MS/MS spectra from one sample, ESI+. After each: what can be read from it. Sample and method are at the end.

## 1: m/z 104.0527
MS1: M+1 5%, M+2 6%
56.0498 | 37 C3H6N+ (CH4S lost); 56.9651 | 3; 58.0655 | 2; 61.0109 | 100 C2H5S+ (C2H5N lost); 84.9597 | 5
Composition C4H10NS+; not identified further. Possibly formed in the source. It comes off at 1.4 min. Collision energy 40.

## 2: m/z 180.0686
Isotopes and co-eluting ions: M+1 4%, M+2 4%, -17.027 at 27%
56.0498 | 35 C3H6N+; 61.0109 | 9 C2H5S+; 61.0287 | 13 C2H5O2+; 65.0058 | 7 CH5OS+; 69.0337 | 100 C4H5O+; 71.0494 | 7 C4H7O+; 73.0107 | 13 C3H5S+; 75.0265 | 7 C3H7S+; 84.9596 | 16; 88.0217 | 12 C3H6NS+ (C3H8O3 lost); 91.0213 | 40 C3H7OS+ (C3H7NO2 lost); 102.0550 | 7 C4H8NO2+ (C2H6OS lost); 111.9681 | 12; 117.0366 | 7 C5H9OS+ (CH5NO2 lost); 129.9792 | 9; 133.0316 | 7 C5H9O2S+ (CH5NO lost); 134.0269 | 8 C4H8NO2S+ (C2H6O lost); 163.0421 | 24 C6H11O3S+ (NH3 lost)
C6H14NO3S+; most likely C6H13NO3S as [M+H]+. No structure assigned. It comes off at 1.1 min. Collision energy 40.
Ranked candidates for C6H13NO3S [M+H]+: Fudosteine, NC(CSCCCO)C(=O)O 20%; Mannostatin A, CSC1C(N)C(O)C(O)C1O 5%; 2-amino-4-(2-hydroxyethylsulfanyl)butanoic acid, NC(CCSCCO)C(=O)O 5%; other 70%

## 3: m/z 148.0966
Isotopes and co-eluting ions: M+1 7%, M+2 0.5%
56.0497 | 9 C3H6N+ (C3H8O3 lost); 56.9651 | 4; 57.0703 | 8 C4H9+ (C2H5NO3 lost); 67.0544 | 24 C5H7+ (CH7NO3 lost); 74.0237 | 11 C2H4NO2+ (C4H10O lost); 84.0445 | 10 C4H6NO+ (C2H8O2 lost); 84.0809 | 100 C5H10N+ (CH2O2 + H2O lost); 84.9598 | 35; 85.0650 | 81 C5H9O+ (CH5NO2 lost); 88.9527 | 6; 97.0079 | 9; 102.0912 | 33 C5H12NO+ (CH2O2 lost); 102.9704 | 6; 107.9502 | 2; 125.9609 | 5; 130.0496 | 2; 130.0860 | 8 C6H12NO2+ (H2O lost); 148.0972 | 8 C6H14NO3+ (precursor)
Composition C6H14NO3+; not identified further. It comes off at 0.9 min. Collision energy 40.

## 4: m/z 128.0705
55.0547 | 51 C4H7+ (C2H3NO2 lost); 56.0497 | 9 C3H6N+ (C3H4O2 lost); 56.9651 | 23; 57.0339 | 17 C3H5O+ (C3H5NO lost); 69.0337 | 33 C4H5O+ (C2H5NO lost); 81.0701 | 8; 82.0287 | 24 C4H4NO+ (C2H6O lost); 82.0651 | 100 C5H8N+ (CH2O2 lost); 83.0490 | 15 C5H7O+ (CH3NO lost); 84.0444 | 8 C4H6NO+ (C2H4O lost); 86.9926 | 11; 97.0076 | 8; 99.0034 | 19; 100.0243 | 17; 105.0032 | 31; 118.0350 | 21; 123.0141 | 15; 128.0708 | 30 C6H10NO2+ (precursor)
Composition C6H10NO2+; not identified further. It comes off at 1.1 min. Collision energy 40.

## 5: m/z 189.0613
56.0498 | 4; 57.0451 | 4 C2H5N2+; 58.0655 | 9 C3H8N+; 59.0733 | 15; 61.0400 | 3; 71.0241 | 100 C2H3N2O+; 76.0757 | 76; 82.0652 | 3; 84.0808 | 28; 84.9598 | 9; 85.0397 | 3; 100.0509 | 5 C3H6N3O+ (C2H3NO3 lost); 100.0757 | 8; 114.0301 | 41 C3H4N3O2+ (C2H5NO2 lost); 127.0866 | 26; 128.0707 | 4; 142.0248 | 27 C4H4N3O3+ (CH5NO lost); 173.0922 | 11
Composition C5H9N4O4+; not identified further. This ion alone may not settle the call. It comes off at 0.9 min. Collision energy 40.

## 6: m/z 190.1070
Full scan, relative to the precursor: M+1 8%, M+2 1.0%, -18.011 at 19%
56.0497 | 23 C3H6N+; 56.9651 | 11; 58.0655 | 12 C3H8N+; 68.0498 | 3; 70.0652 | 4 C4H8N+; 74.0602 | 12 C3H8NO+; 84.0809 | 4 C5H10N+; 84.9596 | 46; 86.0602 | 98 C4H8NO+; 88.0393 | 52 C3H6NO2+; 90.9479 | 2; 102.0550 | 13 C4H8NO2+ (C4H8O2 lost); 102.9704 | 15; 104.0709 | 15 C4H10NO2+ (C4H6O2 lost); 114.0553 | 4; 120.9802 | 4; 132.0659 | 100 C5H10NO3+ (C3H6O lost); 172.9424 | 5
Composition C8H16NO4+; not identified further. Class: Carboxylic acids and derivatives. It comes off at 1.1 min. Collision energy 40.

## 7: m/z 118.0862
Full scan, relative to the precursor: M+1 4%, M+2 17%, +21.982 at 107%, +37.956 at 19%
56.9426 | 7; 58.0655 | 13 C3H8N+ (C2H4O2 lost); 59.0733 | 15; 60.0447 | 100 C2H6NO+ (C3H6O lost); 72.9371 | 10; 90.9477 | 10; 108.9579 | 5; 118.0860 | 73 C5H12NO2+ (precursor)
Composition C5H12NO2+; not identified further. It comes off at 0.4 min. Collision energy 40.

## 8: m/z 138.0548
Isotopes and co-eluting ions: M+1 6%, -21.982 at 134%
56.0498 | 1 C3H6N+ (C4H2O2 lost); 56.9426 | 3; 56.9650 | 1; 57.0336 | 1 C3H5O+ (C4H3NO lost); 72.9372 | 2; 84.9597 | 5; 90.9477 | 4; 92.0493 | 2 C6H6N+ (CH2O2 lost); 93.0572 | 1; 94.0650 | 13 C6H8N+ (CO2 lost); 96.0444 | 3 C5H6NO+ (C2H2O lost); 102.9704 | 1; 108.9580 | 2; 110.0601 | 10 C6H8NO+ (CO lost); 114.9706 | 2; 115.9698 | 1; 120.9811 | 1; 138.0550 | 100 C7H8NO2+ (precursor)
Composition C7H8NO2+; not identified further. It comes off at 1.0 min. Collision energy 40.

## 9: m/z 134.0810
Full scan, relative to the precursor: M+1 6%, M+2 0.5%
60.0448 | 10 C2H6NO+ (C3H6O2 lost); 61.0524 | 11; 72.0808 | 100 C4H10N+ (CH2O3 lost); 116.0705 | 3; 134.0811 | 52 C5H12NO3+ (precursor)
C5H12NO3+; most likely C5H11NO3 as [M+H]+. No structure assigned. It comes off at 1.5 min. Collision energy 40.

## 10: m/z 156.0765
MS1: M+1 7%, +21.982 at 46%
58.0655 | 8; 82.0525 | 3; 83.0605 | 13 C4H7N2+ (*Cc1c[nH]cn1); 93.0446 | 9 C5H5N2+ (CH5NO2 lost); 95.0603 | 8 C5H7N2+ (CH3NO2 lost); 110.0711 | 100 C5H8N3+ histidine immonium; 111.0746 | 4; 126.0913 | 3; 140.1434 | 4; 156.0766 | 9 C6H10N3O2+ (precursor)
Putatively histidine (C6H9N3O2, [M+H]+): NC(Cc1c[nH]cn1)C(=O)O. It comes off at 0.7 min. Collision energy 40.

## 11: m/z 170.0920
55.0546 | 14 C4H7+; 56.0499 | 21 C3H6N+; 56.9651 | 16; 57.0530 | 8; 74.0236 | 15 C2H4NO2+ (C5H8N2 lost); 83.0606 | 13 C4H7N2+ (C3H5NO2 lost); 91.1071 | 10; 96.0685 | 43; 97.8657 | 8; 109.0762 | 21 C6H9N2+ (CH3NO2 lost); 116.9657 | 8; 124.0063 | 37; 124.0870 | 100 C6H10N3+ (CH2O2 lost); 170.0931 | 16 C7H12N3O2+ (precursor)
C7H12N3O2+; most likely C7H11N3O2 as [M+H]+. No structure assigned. Class: Carboxylic acids and derivatives. It comes off at 0.8 min. Collision energy 40.
Ranked candidates for C7H11N3O2 [M+H]+: 1-Methyl-L-histidine, Cn1cnc(CC(N)C(=O)O)c1 38%; 3-methylhistidine, Cn1cncc1CC(N)C(=O)O 29%; other 33%

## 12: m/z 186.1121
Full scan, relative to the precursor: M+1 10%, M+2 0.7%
70.0652 | 17 C4H8N+; 100.0756 | 64 C5H10NO+ (C4H6O2 lost); 128.0707 | 100 C6H10NO2+ (C3H6O lost); 129.0740 | 3; 186.1128 | 2 C9H16NO3+ (precursor)
C9H16NO3+; most likely C9H15NO3 as [M+H]+. No structure assigned. It comes off at 1.5 min. Collision energy 40.
Ranked candidates for C9H15NO3 [M+H]+: CC(=O)CCN1CCCC1C(=O)O (in silico) 18%; other 82%

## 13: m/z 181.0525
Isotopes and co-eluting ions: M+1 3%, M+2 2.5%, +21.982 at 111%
53.0388 | 5 C4H5+; 55.0182 | 6 C3H3O+; 57.0337 | 5 C3H5O+; 61.0286 | 14 C2H5O2+; 65.0059 | 8 CH5OS+; 69.0336 | 100 C4H5O+; 71.0492 | 5 C4H7O+; 75.0263 | 8 C3H7S+; 81.0337 | 7 C5H5O+; 87.0262 | 8 C4H7S+ (C2H6O4 lost); 91.0213 | 4; 103.0212 | 4 C4H7OS+ (C2H6O3 lost); 111.9683 | 5; 133.0317 | 10 C5H9O2S+ (CH4O2 lost); 163.0420 | 12 C6H11O3S+ (H2O lost)
C6H13O4S+; most likely C6H12O4S as [M+H]+. No structure assigned. It comes off at 1.1 min. Collision energy 40.
Ranked candidates for C6H12O4S [M+H]+: C[S+]([O-])C=CC(O)C(O)CO (in silico) 7%; 5-(hydroxymethyl)-3-methylsulfanyloxolane-2,4-diol, CSC1C(O)OC(CO)C1O 4%; 2-(hydroxymethyl)-4-methylsulfanyloxolane-3,4-diol, CSC1(O)COC(CO)C1O 3%; other 86%

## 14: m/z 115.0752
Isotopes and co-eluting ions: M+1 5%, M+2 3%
55.0546 | 12 C4H7+ (C2H4O2 lost); 56.9651 | 5; 57.0337 | 5 C3H5O+ (C3H6O lost); 59.0494 | 4; 69.0700 | 100 C5H9+ (CH2O2 lost); 70.0652 | 4; 70.0733 | 3; 71.0291 | 12; 71.0493 | 7 C4H7O+ (C2H4O lost); 72.9372 | 7; 73.0648 | 18 C4H9O+ (C2H2O lost); 74.0601 | 5; 79.0543 | 7 C6H7+ (2 H2O lost); 80.0346 | 8; 86.0602 | 6; 90.9475 | 6; 97.0648 | 37 C6H9O+ (H2O lost); 115.0752 | 9 C6H11O2+ (precursor)
C6H11O2+; most likely C6H10O2 as [M+H]+. No structure assigned. It comes off at 0.1 min. Collision energy 40.

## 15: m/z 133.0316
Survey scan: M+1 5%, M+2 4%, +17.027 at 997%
53.0390 | 2; 57.0339 | 6 C3H5O+ (C2H4OS lost); 58.9952 | 16 C2H3S+ (C3H6O2 lost); 61.0109 | 73 C2H5S+ (C3H4O2 lost); 74.9899 | 6 C2H3OS+ (C3H6O lost); 75.0265 | 3; 77.0056 | 3; 85.0107 | 8 C4H5S+ (CH4O2 lost); 85.0284 | 11 C4H5O2+ (CH4S lost); 87.0263 | 100 C4H7S+ (CH2O2 lost); 88.0299 | 2; 91.0210 | 2; 105.0009 | 5 C3H5O2S+ (C2H4 lost); 133.0316 | 31 C5H9O2S+ (precursor)
Composition C5H9O2S+; not identified further. It comes off at 1.4 min. Collision energy 40.

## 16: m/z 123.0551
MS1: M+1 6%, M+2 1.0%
78.0338 | 1; 79.0417 | 2; 80.0496 | 26 C5H6N+ (HNCO lost); 81.0446 | 8 C4H5N2+ (C2H2O lost); 95.0492 | 1; 95.0602 | 2 C5H7N2+ (CO lost); 96.0444 | 8 C5H6NO+ (HCN lost); 105.0035 | 1; 106.0282 | 2 C6H4NO+ (NH3 lost); 123.0554 | 100 C6H7N2O+ (precursor)
Composition C6H7N2O+; not identified further. It comes off at 1.6 min. Collision energy 40.

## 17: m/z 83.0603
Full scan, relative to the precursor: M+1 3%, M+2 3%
55.0182 | 4; 55.0547 | 28; 56.0497 | 100 C3H6N+ (HCN lost); 71.9889 | 4; 72.9525 | 4; 83.0602 | 15 C4H7N2+ (precursor)
C4H7N2+; most likely C4H6N2 as [M+H]+. No structure assigned. It comes off at 0.7 min. Collision energy 40.
Ranked candidates for C4H6N2 [M+H]+: Fomepizole, Cc1cn[nH]c1 17%; 4-methylimidazole, Cc1cnc[nH]1 4%; other 79%

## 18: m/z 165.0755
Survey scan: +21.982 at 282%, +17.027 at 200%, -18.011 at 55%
55.0546 | 2; 56.0497 | 3; 57.0339 | 8 C3H5O+; 61.0285 | 3; 69.0337 | 100 C4H5O+ (C2H8O4 lost); 70.0368 | 3; 73.0285 | 2; 74.0236 | 6; 83.0491 | 2; 87.0440 | 3; 88.0393 | 29; 99.0440 | 4 C5H7O2+ (CH6O3 lost); 129.0550 | 3
C6H13O5+; most likely C6H12O5 as [M+H]+. No structure assigned. It comes off at 0.9 min. Collision energy 40.
Ranked candidates for C6H12O5 [M+H]+: 2-[(1R)-1,2-dihydroxyethyl]oxolane-3,4-diol, OCC(O)C1OCC(O)C1O 10%; Arabino-2-deoxyhexose, OCC1OC(O)CC(O)C1O 10%; 2,4-bis(hydroxymethyl)-1,3-dioxan-5-ol, OCC1OCC(O)C(CO)O1 4%; other 76%

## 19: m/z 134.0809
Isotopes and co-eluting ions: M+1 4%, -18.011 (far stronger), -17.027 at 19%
55.0182 | 5 C3H3O+ (C2H9NO2 lost); 56.0498 | 4 C3H6N+ (C2H6O3 lost); 57.0337 | 4; 58.0655 | 9 C3H8N+ (C2H4O3 lost); 69.0336 | 8 C4H5O+ (CH7NO2 lost); 70.0652 | 44 C4H8N+ (CH2O2 + H2O lost); 71.0129 | 18 C3H3O2+ (C2H9NO lost); 73.0285 | 3; 74.0237 | 100 C2H4NO2+ (C3H8O lost); 88.0216 | 14; 88.0392 | 13 C3H6NO2+ (C2H6O lost); 88.0757 | 34 C4H10NO+ (CH2O2 lost); 89.0233 | 9 C3H5O3+ (C2H7N lost); 98.0601 | 12 C5H8NO+ (2 H2O lost); 99.0074 | 5; 99.0440 | 6 C5H7O2+ (H2O + NH3 lost); 116.0704 | 17 C5H10NO2+ (H2O lost); 134.0811 | 9 C5H12NO3+ (precursor)
C5H12NO3+; most likely C5H11NO3 as [M+H]+. No structure assigned. Class: Carboxylic acids and derivatives. It comes off at 0.8 min. Collision energy 40.
Ranked candidates for C5H11NO3 [M+H]+: 2-amino-4-hydroxypentanoic acid, CC(O)CC(N)C(=O)O 49%; CCC(O)C(N)C(=O)O 5%; other 46%

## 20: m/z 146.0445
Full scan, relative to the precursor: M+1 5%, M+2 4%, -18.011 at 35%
55.0182 | 17 C3H3O+ (C2H5NO3 lost); 56.0497 | 29 C3H6N+ (C2H2O4 lost); 56.9651 | 12; 72.0444 | 45 C3H6NO+ (C2H2O3 lost); 82.0288 | 60 C4H4NO+ (CH2O2 + H2O lost); 82.0651 | 17; 84.0443 | 33 C4H6NO+ (CH2O3 lost); 84.9597 | 25; 85.0286 | 15 C4H5O2+ (CH3NO2 lost); 86.0601 | 56; 100.0395 | 66 C4H6NO2+ (CH2O2 lost); 100.0756 | 6; 116.9664 | 11; 118.0353 | 12; 122.0196 | 22; 128.0341 | 100 C5H6NO3+ (H2O lost); 128.0708 | 13; 130.0498 | 7
Composition C5H8NO4+; not identified further. It comes off at 1.1 min. Collision energy 40.

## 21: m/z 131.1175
56.9652 | 12; 68.0496 | 38 C4H6N+ (C2H9NO lost); 71.9295 | 7; 72.0445 | 5 C3H6NO+ (C3H9N lost); 72.0808 | 21 C4H10N+ (C2H5NO lost); 72.9373 | 15; 84.0809 | 5 C5H10N+ (CH5NO lost); 84.9597 | 31; 86.0602 | 100 C4H8NO+ (C2H7N lost); 90.9033 | 9; 90.9475 | 9; 97.0077 | 12; 99.0032 | 5; 102.9704 | 6; 114.0551 | 6; 114.0915 | 23 C6H12NO+ (NH3 lost); 122.0192 | 7; 125.9611 | 6
C6H15N2O+; most likely C6H14N2O as [M+H]+. No structure assigned. It comes off at 1.1 min. Collision energy 40.
Ranked candidates for C6H14N2O [M+H]+: N-acetylputrescine, CC(=O)NCCCCN 28%; other 72%

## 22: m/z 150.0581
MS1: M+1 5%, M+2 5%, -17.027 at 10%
56.0498 | 100 C3H6N+ (C2H6O2S lost); 61.0109 | 69 C2H5S+ (C3H7NO2 lost); 74.0237 | 10 C2H4NO2+ (C3H8S lost); 74.0599 | 5 C3H8NO+ (C2H4OS lost); 87.0263 | 10 C4H7S+ (CH5NO2 lost); 102.0550 | 17 C4H8NO2+ (CH4S lost); 104.0528 | 58 C4H10NS+ (CH2O2 lost); 133.0316 | 39 C5H9O2S+ (NH3 lost); 150.0583 | 6 C5H12NO2S+ (precursor)
C5H11NO2S, seen as [M+H]+. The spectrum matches Methionine, CSCCC(N)C(=O)O (MSI level 2). It comes off at 1.4 min. Collision energy 40.

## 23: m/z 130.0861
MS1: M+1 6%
55.0182 | 6 C3H3O+ (C3H9NO lost); 56.0499 | 4 C3H6N+ (C3H6O2 lost); 56.9651 | 15; 74.0236 | 13 C2H4NO2+ (C4H8 lost); 84.0808 | 100 C5H10N+ (CH2O2 lost); 84.9598 | 3; 85.0844 | 5; 92.0124 | 10; 100.9912 | 4; 101.0176 | 7; 110.9756 | 5; 130.0862 | 23 C6H12NO2+ (precursor)
Composition C6H12NO2+; not identified further. Class: Carboxylic acids and derivatives. It comes off at 1.2 min. Collision energy 40.

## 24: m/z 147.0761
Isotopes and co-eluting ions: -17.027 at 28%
55.0546 | 2; 56.0497 | 5 C3H6N+ (C2H5NO3 lost); 58.0656 | 5; 82.0651 | 8; 83.0493 | 4; 84.0443 | 100 C4H6NO+ (CH5NO2 lost); 84.0809 | 2; 85.0285 | 3 C4H5O2+ (CH6N2O lost); 85.0479 | 2; 100.0756 | 24; 101.0711 | 4 C4H9N2O+ (CH2O2 lost); 101.0792 | 3; 102.0548 | 8 C4H8NO2+ (CH3NO lost); 104.0709 | 2; 130.0496 | 32 C5H8NO3+ (NH3 lost)
Putatively Glutamine (C5H10N2O3, [M+H]+): NC(=O)CCC(N)C(=O)O. It comes off at 0.8 min. Collision energy 40.

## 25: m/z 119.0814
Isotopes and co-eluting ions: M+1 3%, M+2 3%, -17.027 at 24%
56.9426 | 3; 58.0655 | 3; 59.0733 | 4; 60.0448 | 100 C2H6NO+ (C2H5NO lost); 61.0400 | 9; 61.0479 | 2; 72.9372 | 5; 90.9479 | 6; 97.0076 | 11; 108.9583 | 3
Composition C4H11N2O2+; not identified further. It comes off at 0.4 min. Collision energy 40.

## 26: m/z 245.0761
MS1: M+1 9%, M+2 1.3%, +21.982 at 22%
68.0496 | 18; 80.0496 | 13 C5H6N+; 82.0288 | 13 C4H4NO+; 84.0444 | 18 C4H6NO+; 92.0496 | 20 C6H6N+; 96.0445 | 18 C5H6NO+; 100.0394 | 74 C4H6NO2+; 120.0446 | 24 C7H6NO+; 125.0342 | 100 C5H5N2O2+; 139.0499 | 13 C6H7N2O2+; 148.0389 | 20 C8H6NO2+ (CH7NO4 lost); 151.0495 | 13 C7H7N2O2+ (C2H6O4 lost); 155.0450 | 59 C6H7N2O3+ (C3H6O3 lost); 163.0497 | 38 C8H7N2O2+ (CH6O4 lost); 167.0454 | 37 C7H7N2O3+ (C2H6O3 lost); 179.0455 | 23 C8H7N2O3+ (CH6O3 lost); 191.0446 | 55 C9H7N2O3+ (3 H2O lost); 209.0552 | 54 C9H9N2O4+ (2 H2O lost)
C9H12N2O6, [M+H]+: Pseudouridine or an isomer (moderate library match). c1(C2OC(CO)C(O)C2O)cnc(O)nc1O. It comes off at 1.5 min. Collision energy 40.

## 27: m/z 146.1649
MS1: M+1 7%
58.0655 | 6 C3H8N+ (C4H12N2 lost); 72.0808 | 86 C4H10N+ (*CCCCN); 75.0917 | 5 C3H11N2+ (C4H9N lost); 84.0808 | 100; 112.1121 | 19; 128.0192 | 4; 129.1387 | 8 C7H17N2+ (NH3 lost); 130.0861 | 17; 146.1655 | 6 C7H20N3+ (precursor)
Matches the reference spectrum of spermidine. Formula C7H19N3, ion [M+H]+, structure NCCCNCCCCN. It comes off at 0.6 min. Collision energy 40.

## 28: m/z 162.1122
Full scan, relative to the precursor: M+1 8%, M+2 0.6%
57.0338 | 3 C3H5O+; 60.0811 | 38 C3H10N+; 62.8862 | 1; 84.9596 | 8; 85.0286 | 27 C4H5O2+ (C3H11NO lost); 102.0912 | 16 C5H12NO+ (C2H4O2 lost); 103.0390 | 49 C4H7O3+ (C3H9N lost); 104.0427 | 1; 162.1120 | 100 C7H16NO3+ (precursor)
Composition C7H16NO3+; not identified further. It comes off at 1.0 min. Collision energy 40.

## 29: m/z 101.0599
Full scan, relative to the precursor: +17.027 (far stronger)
55.0182 | 5 C3H3O+ (C2H6O lost); 55.0546 | 100 C4H7+ (CH2O2 lost); 56.0498 | 39; 56.9651 | 52; 57.0338 | 5 C3H5O+ (C2H4O lost); 59.0494 | 36 C3H7O+ (C2H2O lost); 60.0447 | 18; 60.9580 | 6; 72.0445 | 11; 72.0808 | 5; 73.0398 | 4; 79.0178 | 13; 83.0491 | 26 C5H7O+ (H2O lost); 85.0285 | 6 C4H5O2+ (CH4 lost); 86.0180 | 3; 88.0231 | 14; 97.0077 | 5; 101.0597 | 23 C5H9O2+ (precursor)
C5H9O2+; most likely C5H8O2 as [M+H]+. No structure assigned. It comes off at 1.1 min. Collision energy 40.
Ranked candidates for C5H8O2 [M+H]+: 5-valerolactone, O=C1CCCCO1 47%; 4-pentenoic acid, C=CCCC(=O)O 5%; Gamma-Valerolactone, CC1CCC(=O)O1 5%; Glutaraldehyde, O=CCCCC=O 3%; other 40%

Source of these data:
Sample origin: Canis lupus familiaris
MS platform: Thermo Q Exactive Orbitrap
Sample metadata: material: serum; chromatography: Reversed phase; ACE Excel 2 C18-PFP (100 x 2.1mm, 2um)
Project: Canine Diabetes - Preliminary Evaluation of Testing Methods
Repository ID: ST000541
